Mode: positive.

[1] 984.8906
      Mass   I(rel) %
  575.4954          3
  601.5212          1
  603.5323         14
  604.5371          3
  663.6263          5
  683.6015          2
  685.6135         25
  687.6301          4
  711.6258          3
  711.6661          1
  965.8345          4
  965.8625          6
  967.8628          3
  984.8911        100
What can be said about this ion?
[M+NH4]+ of TG 60:4, C63H114O6 (rule-based lipid annotation). Elutes at 679 s.
Peaks: 984.8911 C63H118NO6+ precursor | 711.6661 C48H87O3+ | 711.6258 C47H83O4+ | 687.6301 C45H83O4+ | 685.6135 C45H81O4+ | 663.6263 C43H83O4+ | 603.5323 C39H71O4+ | 601.5212 C39H69O4+

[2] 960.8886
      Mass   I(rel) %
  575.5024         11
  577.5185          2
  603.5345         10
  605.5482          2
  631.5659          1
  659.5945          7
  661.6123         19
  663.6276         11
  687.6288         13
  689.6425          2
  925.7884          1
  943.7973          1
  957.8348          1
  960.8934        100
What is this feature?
Lipid: TG 58:2 (C61H114O6, [M+NH4]+). Elutes at 678 s.
Peaks: 960.8934 C61H118NO6+ precursor | 689.6425 C45H85O4+ | 687.6288 C45H83O4+ | 663.6276 C43H83O4+ | 661.6123 C43H81O4+ | 659.5945 C43H79O4+ | 631.5659 C41H75O4+ | 605.5482 C39H73O4+ | 603.5345 C39H71O4+ | 577.5185 C37H69O4+ | 575.5024 C37H67O4+

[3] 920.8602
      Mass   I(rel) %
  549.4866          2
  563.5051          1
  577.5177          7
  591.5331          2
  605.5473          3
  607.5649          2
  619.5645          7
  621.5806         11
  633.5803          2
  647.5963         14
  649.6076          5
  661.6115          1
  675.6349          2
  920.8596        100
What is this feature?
triacylglycerol; TG 55:1; C58H110O6; [M+NH4]+. Sum composition; the individual chains are not resolved. Elutes at 670 s.
Peaks: 920.8596 C58H114NO6+ precursor | 661.6115 C43H81O4+ | 647.5963 C42H79O4+ | 633.5803 C41H77O4+ | 621.5806 C40H77O4+ | 619.5645 C40H75O4+ | 607.5649 C39H75O4+ | 591.5331 C38H71O4+ | 577.5177 C37H69O4+ | 563.5051 C36H67O4+ | 549.4866 C35H65O4+

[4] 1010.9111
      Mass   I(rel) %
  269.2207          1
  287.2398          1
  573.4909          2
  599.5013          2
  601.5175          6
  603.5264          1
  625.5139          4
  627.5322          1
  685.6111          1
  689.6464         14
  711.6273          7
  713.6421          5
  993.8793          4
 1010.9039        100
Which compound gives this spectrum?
[M+NH4]+ of TG 62:5, C65H116O6 (rule-based lipid annotation). Elutes at 679 s.
Peaks: 1010.9039 C65H120NO6+ precursor | 713.6421 C47H85O4+ | 711.6273 C47H83O4+ | 689.6464 C45H85O4+ | 685.6111 C45H81O4+ | 627.5322 C41H71O4+ | 601.5175 C39H69O4+ | 599.5013 C39H67O4+ | 573.4909 C37H65O4+

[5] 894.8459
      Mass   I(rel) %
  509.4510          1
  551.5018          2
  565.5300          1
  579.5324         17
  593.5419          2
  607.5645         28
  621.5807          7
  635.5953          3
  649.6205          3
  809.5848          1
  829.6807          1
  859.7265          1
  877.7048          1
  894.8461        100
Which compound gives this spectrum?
[M+NH4]+ of TG 53:0, C56H108O6 (rule-based lipid annotation). Elutes at 669 s.
Peaks: 894.8461 C56H112NO6+ precursor | 635.5953 C41H79O4+ | 621.5807 C40H77O4+ | 607.5645 C39H75O4+ | 579.5324 C37H71O4+ | 551.5018 C35H67O4+

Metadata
Species named by the depositors: Homo sapiens/Rattus norvegicus
Method: QTOF positive mode
Title: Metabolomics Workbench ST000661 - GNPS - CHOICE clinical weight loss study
Tags: Metabolomics Workbench, ST000661, MS analysis
Repository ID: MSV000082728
